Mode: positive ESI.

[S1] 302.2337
235.1694:100[C15H23O2+ loss of CH9NO2] 284.2948:82 60.0451:51 284.1938:50 283.1903:45 253.1800:35[C15H25O3+ loss of CH7NO] 271.1900:27[C15H27O4+ loss of CH5N] 109.1016:26[C8H13+] 95.0861:25[C7H11+] 133.1014:20[C10H13+] 189.1638:20[C14H21+] 81.0705:20[C6H9+] 91.0548:17[C7H7+] 207.1745:16[C14H23O+ loss of C2H9NO3] 83.0861:15[C6H11+] 69.0705:14[C5H9+] 285.2981:14 254.2843:14
What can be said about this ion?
Ion formula C16H32NO4+; adduct and structure open. tR 10.0 min.

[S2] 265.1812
235.1693:100[C15H23O2+ loss of CH2O] 249.1849:69 265.1794:61[precursor] 95.0860:33[C7H11+] 81.0705:29[C6H9+] 207.1745:28[C14H23O+ loss of C2H2O2] 107.0859:26[C8H11+] 189.1640:24[C14H21+ loss of C2H4O3] 133.1013:23[C10H13+] 95.0496:23[C6H7O+] 121.1014:23 93.0704:23[C7H9+] 109.1015:22[C8H13+] 233.1537:21[C15H21O2+ loss of CH4O] 119.0858:18[C9H11+] 97.0653:17[C6H9O+] 263.1640:17 173.1326:17[C13H17+ loss of C3H8O3]
What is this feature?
Ion formula C16H25O3+; adduct and structure open. tR 10.0 min.

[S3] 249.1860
249.1845:100[precursor] 95.0860:32[C7H11+] 247.1693:30 121.1014:27 133.1013:25[C10H13+] 81.0705:25[C6H9+] 151.1118:24[C10H15O+ loss of C6H10O] 107.0859:24[C8H11+] 175.1482:22[C13H19+ loss of C3H6O2] 119.0858:21[C9H11+] 109.1015:21[C8H13+] 93.0704:20[C7H9+] 135.1169:18[C10H15+] 147.1169:18[C11H15+] 161.0961:17[C11H13O+ loss of C5H12O] 189.1638:17[C14H21+ loss of C2H4O2] 137.0961:16[C9H13O+] 137.0598:16[C8H9O2+]
Identity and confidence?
Ion formula C16H25O2+; adduct and structure open. tR 10.1 min.

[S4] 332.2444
269.1747:100[C15H25O4+ loss of C2H9NO] 251.1641:51[C15H23O3+ loss of C2H11NO2] 283.1904:30[C16H27O4+ loss of CH7NO] 181.1588:26[C12H21O+] 270.1781:15 223.1694:8[C14H23O2+] 252.1675:8 121.1015:6 255.1953:5[C15H27O3+ loss of C2H7NO2] 284.1940:5 233.1535:5[C15H21O2+ loss of C2H13NO3] 125.0599:5[C7H9O2+] 187.1482:5[C14H19+] 95.0860:4 215.1431:4 81.0705:4 296.3311:3 182.1621:3
What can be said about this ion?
C17H34NO5+; most likely C17H30O5 as [M+NH4]+. No structure assigned. tR 10.0 min.

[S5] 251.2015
251.2004:100[precursor] 95.0860:73[C7H11+] 235.1693:65[C15H23O2+ loss of CH4] 81.0705:62[C6H9+] 109.1015:50[C8H13+] 175.1482:48[C13H19+ loss of C3H8O2] 181.1588:47[C12H21O+ loss of C4H6O] 121.1014:45 93.0704:43[C7H9+] 107.0859:42[C8H11+] 107.0707:42 133.1013:41[C10H13+] 71.0862:39[C5H11+] 249.1849:35 135.1169:34[C10H15+] 67.0549:34[C5H7+] 125.0598:33[C7H9O2+] 89.0602:33
Which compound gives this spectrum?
Ion formula C16H27O2+; adduct and structure open. tR 10.0 min.

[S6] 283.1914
283.1903:100[precursor] 109.1016:58[C8H13+] 95.0860:46[C7H11+] 71.0862:44[C5H11+] 163.1481:43[C12H19+] 205.1589:40[C14H21O+ loss of C2H6O3] 233.1536:39[C15H21O2+ loss of CH6O2] 123.1171:39[C9H15+] 165.1638:39[C12H21+] 209.1537:34[C13H21O2+ loss of C3H6O2] 85.1017:28[C6H13+] 135.0805:27[C9H11O+] 149.0963:27[C10H13O+] 251.1643:26[C15H23O3+ loss of CH4O] 153.0911:26[C9H13O2+] 195.1017:25[C11H15O3+ loss of C5H12O] 107.0859:24[C8H11+] 235.1693:24[C15H23O2+ loss of CH4O2]
Identity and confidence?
Ion formula C16H27O4+; adduct and structure open. tR 10.0 min.

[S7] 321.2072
321.2045:100[precursor] 289.1799:27[C18H25O3+ loss of CH4O] 95.0860:13[C7H11+] 121.1015:11 81.0705:11[C6H9+] 109.1016:11[C8H13+] 219.1381:10[C14H19O2+] 288.1956:9 135.1169:9[C10H15+] 133.1012:8[C10H13+] 145.1012:8[C11H13+] 261.1851:8[C17H25O2+ loss of C2H4O2] 291.1588:8[C17H23O4+ loss of C2H6] 303.1946:8[C19H27O3+ loss of H2O] 107.0859:8[C8H11+] 69.0705:7[C5H9+] 163.1117:7[C11H15O+] 93.0704:7[C7H9+]
What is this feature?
Ion formula C19H29O4+; adduct and structure open. tR 10.0 min.

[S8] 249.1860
249.1847:100[precursor] 121.1014:34 107.0859:30[C8H11+] 133.1012:29[C10H13+] 95.0860:29[C7H11+] 137.0598:28[C8H9O2+] 247.1693:26 81.0705:24[C6H9+] 93.0704:22[C7H9+] 109.1015:22[C8H13+] 147.1169:21[C11H15+] 119.0858:20[C9H11+] 135.1169:20[C10H15+] 173.1326:19[C13H17+ loss of C3H8O2] 107.0706:18 231.1744:17[C16H23O+ loss of H2O] 95.0496:17[C6H7O+] 161.0962:16[C11H13O+ loss of C5H12O]
Best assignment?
Ion formula C16H25O2+; adduct and structure open. tR 10.0 min.

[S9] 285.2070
235.1693:100[C15H23O2+ loss of CH6O2] 109.1016:61[C8H13+] 283.1903:46 95.0861:45[C7H11+] 163.1482:38[C12H19+] 189.1639:35[C14H21+ loss of C2H8O4] 71.0862:35[C5H11+] 123.1171:34[C9H15+] 181.1588:34[C12H21O+] 165.1638:33[C12H21+] 121.1014:32 57.0706:28[C4H9+] 251.1643:28[C15H23O3+ loss of CH6O] 267.1957:27[C16H27O3+ loss of H2O] 107.0860:26[C8H11+] 181.0860:24 269.1747:24[C15H25O4+ loss of CH4] 133.1013:24[C10H13+]
What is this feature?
C16H29O4+; most likely C16H28O4 as [M+H]+. No structure assigned. tR 10.0 min.

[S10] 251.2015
251.2005:100[precursor] 95.0860:67[C7H11+] 125.0963:59[C8H13O+] 81.0705:53[C6H9+] 109.1015:53[C8H13+] 121.1014:47 93.0704:38[C7H9+] 249.1850:37 107.0859:36[C8H11+] 67.0549:34[C5H7+] 135.1169:33[C10H15+] 133.1013:26[C10H13+] 175.1481:26[C13H19+ loss of C3H8O2] 123.1171:24[C9H15+] 69.0705:22[C5H9+] 109.0651:21[C7H9O+] 151.1118:21[C10H15O+] 233.1899:20[C16H25O+ loss of H2O]
Best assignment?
Ion formula C16H27O2+; adduct and structure open. tR 10.1 min.

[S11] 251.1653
251.1641:100[precursor] 181.1587:58[C12H21O+ loss of C3H2O2] 125.0599:31[C7H9O2+] 95.0860:30[C7H11+] 121.1014:28 249.1848:26 81.0705:25[C6H9+] 97.0653:21[C6H9O+] 93.0704:20[C7H9+] 109.1015:19[C8H13+] 107.0859:17[C8H11+] 223.1692:16[C14H23O2+ loss of CO] 67.0549:15[C5H7+] 163.1480:13[C12H19+ loss of C3H4O3] 113.0600:13[C6H9O2+] 83.0497:12[C5H7O+] 119.0858:12[C9H11+] 79.0548:12[C6H7+]
Annotation?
Ion formula C15H23O3+; adduct and structure open. tR 10.0 min.

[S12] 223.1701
223.1692:100[precursor] 125.0599:33[C7H9O2+ loss of C7H14] 97.0653:20[C6H9O+] 163.1482:19[C12H19+ loss of C2H4O2] 95.0860:19[C7H11+] 121.1014:17 107.0859:14[C8H11+] 109.1016:13[C8H13+] 163.1117:13[C11H15O+ loss of C3H8O] 81.0705:13[C6H9+] 205.1588:12[C14H21O+ loss of H2O] 93.0704:12[C7H9+] 149.0963:11[C10H13O+ loss of C4H10O] 149.0235:10 181.1588:10[C12H21O+ loss of C2H2O] 221.1536:9 69.0705:8[C5H9+] 147.1169:8[C11H15+ loss of C3H8O2]
Annotation?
Ion formula C14H23O2+; adduct and structure open. tR 10.0 min.

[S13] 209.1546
209.1536:100[precursor] 109.1016:48[C8H13+] 95.0860:39[C7H11+] 135.1169:38[C10H15+ loss of C3H6O2] 107.0860:31[C8H11+] 163.1482:30[C12H19+ loss of CH2O2] 121.1015:30 123.1171:29[C9H15+ loss of C4H6O2] 149.1326:27[C11H17+ loss of C2H4O2] 81.0705:24[C6H9+] 207.1746:24 149.0963:22[C10H13O+ loss of C3H8O] 93.0704:21[C7H9+] 165.1639:19[C12H21+ loss of CO2] 177.1276:18[C12H17O+ loss of CH4O] 133.1013:17[C10H13+ loss of C3H8O2] 139.0755:16[C8H11O2+ loss of C5H10] 191.1431:16[C13H19O+ loss of H2O]
What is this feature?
Ion formula C13H21O2+; adduct and structure open. tR 10.1 min.

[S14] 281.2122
109.1016:100[C8H13+] 209.1537:97[C13H21O2+ loss of C4H8O] 95.0860:75[C7H11+] 165.1640:65[C12H21+] 71.0862:64[C5H11+] 233.1537:62[C15H21O2+ loss of C2H8O] 123.1170:61[C9H15+] 163.1481:57[C12H19+] 205.1587:54[C14H21O+ loss of C3H8O2] 121.1014:47 139.0754:44[C8H11O2+] 279.1955:39 85.1017:35[C6H13+] 57.0706:33[C4H9+] 107.0859:32[C8H11+] 251.1646:31[C15H23O3+ loss of C2H6] 181.1587:31[C12H21O+] 191.1431:30[C13H19O+ loss of C4H10O2]
Identity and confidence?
Ion formula C17H29O3+; adduct and structure open. tR 10.1 min.

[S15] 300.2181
283.1903:100[C16H27O4+ loss of NH3] 298.3468:84 267.1956:21 284.1936:18 109.1016:14[C8H13+] 95.0860:13[C7H11+] 186.2216:13[C12H28N+] 209.1539:13[C13H21O2+ loss of C3H9NO2] 249.1849:12 71.0862:12[C5H11+] 165.1639:11[C12H21+] 233.1535:10[C15H21O2+ loss of CH9NO2] 163.1481:10[C12H19+] 85.1018:10[C6H13+] 251.1640:9[C15H23O3+ loss of CH7NO] 81.0705:9[C6H9+] 57.0706:9[C4H9+] 298.3120:8
Identity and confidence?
C16H30NO4+; most likely C16H26O4 as [M+NH4]+. No structure assigned. tR 10.1 min.

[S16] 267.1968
267.1954:100[precursor] 249.1849:44[C16H25O2+ loss of H2O] 137.0961:16[C9H13O+] 85.0654:13[C5H9O+] 95.0860:13[C7H11+] 57.0706:12[C4H9+] 123.0807:10[C8H11O+] 235.1693:9[C15H23O2+ loss of CH4O] 81.0705:9[C6H9+] 121.1015:7 250.1885:6 107.0859:6[C8H11+] 93.0703:6[C7H9+] 109.1015:6[C8H13+] 147.1168:5[C11H15+] 239.2005:5[C15H27O2+ loss of CO] 67.0549:5[C5H7+] 133.1011:5[C10H13+]
Annotation?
Ion formula C16H27O3+; adduct and structure open. Possibly an in-source product of S15. tR 10.1 min.

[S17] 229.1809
135.1169:100[C10H15+ loss of C3H10O3] 153.1274:75[C10H17O+ loss of C3H8O2] 95.0860:58[C7H11+] 81.0705:31[C6H9+] 69.0706:27[C5H9+] 163.1117:24[C11H15O+ loss of C2H10O2] 151.1482:24[C11H19+ loss of C2H6O3] 109.1016:20[C8H13+] 97.0652:19[C6H9O+] 179.1431:18[C12H19O+ loss of CH6O2] 107.0859:18[C8H11+] 121.1014:16 67.0549:16[C5H7+] 161.1325:16[C12H17+ loss of CH8O3] 93.0704:16[C7H9+] 83.0861:15[C6H11+] 145.1012:15[C11H13+ loss of C2H12O3] 181.1225:10[C11H17O2+ loss of C2H8O]
Best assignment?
C13H25O3+; most likely C13H24O3 as [M+H]+. No structure assigned. tR 10.0 min.

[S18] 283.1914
283.1903:100[precursor] 109.1016:59[C8H13+] 209.1537:53[C13H21O2+ loss of C3H6O2] 163.1482:49[C12H19+] 123.1171:44[C9H15+] 165.1639:43[C12H21+] 71.0862:37[C5H11+] 181.0860:33[C10H13O3+] 233.1537:33[C15H21O2+ loss of CH6O2] 95.0861:31[C7H11+] 205.1589:28[C14H21O+ loss of C2H6O3] 251.1642:28[C15H23O3+ loss of CH4O] 139.0754:26[C8H11O2+] 121.1015:22 85.1017:22[C6H13+] 57.0706:21[C4H9+] 107.0859:18[C8H11+] 191.1432:18[C13H19O+ loss of C3H8O3]
Which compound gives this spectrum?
Best ion formula, uncertain: C16H27O4+. tR 10.1 min.

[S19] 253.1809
221.1538:100[C14H21O2+ loss of CH4O] 95.0861:90[C7H11+] 175.1483:83[C13H19+ loss of C2H6O3] 253.1797:78[precursor] 81.0705:64[C6H9+] 251.1642:61 109.1016:57[C8H13+] 109.0652:55[C7H9O+] 121.1015:50 93.0704:48[C7H9+] 235.1694:48[C15H23O2+ loss of H2O] 251.2008:47 133.1014:40[C10H13+] 107.0860:37[C8H11+] 119.0858:37[C9H11+] 135.1171:34[C10H15+] 69.0706:34[C5H9+] 123.0808:32[C8H11O+]
Best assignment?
Ion formula C15H25O3+; adduct and structure open. tR 10.1 min.

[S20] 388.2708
307.1902:100[C18H27O4+ loss of C2H11NO2] 279.1955:46[C17H27O3+] 289.1797:20[C18H25O3+ loss of C2H13NO3] 308.1935:18 95.0860:12[C7H11+] 107.0860:11[C8H11+] 81.0705:10[C6H9+] 109.1016:10[C8H13+] 121.1013:10 139.0755:9[C8H11O2+] 115.0393:8[C5H7O3+] 133.1013:8[C10H13+] 339.2157:8[C19H31O5+ loss of CH7NO] 280.1989:8 321.2059:8[C19H29O4+ loss of CH9NO2] 251.2006:7[C16H27O2+] 119.0858:7[C9H11+] 135.1169:7[C10H15+]
What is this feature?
C20H38NO6+; most likely C20H34O6 as [M+NH4]+. No structure assigned. tR 10.0 min.

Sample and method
Listed for the study as a whole: Synechococcus, environmental samples
Mass spectrometer: Q Exactive HF-X
Study design: Interlaboratory comparison of LC-MS analysis of marine dissolved organic matter and algal extracts. Runs are replicate injections of DOM samples and blanks from one lab in positive mode.
Preparation in this study: Solid-phase extracted (PPL) marine DOM samples; LC-MS/MS on Q Exactive HF-X, positive ionisation, MS2 acquisition.
Method: positive mode, MS2, Q Exactive HF-X
Study: DOM Interlab-LCMS 2021 - lab 18
Tags: DOM, Interlab LCMS
Accession: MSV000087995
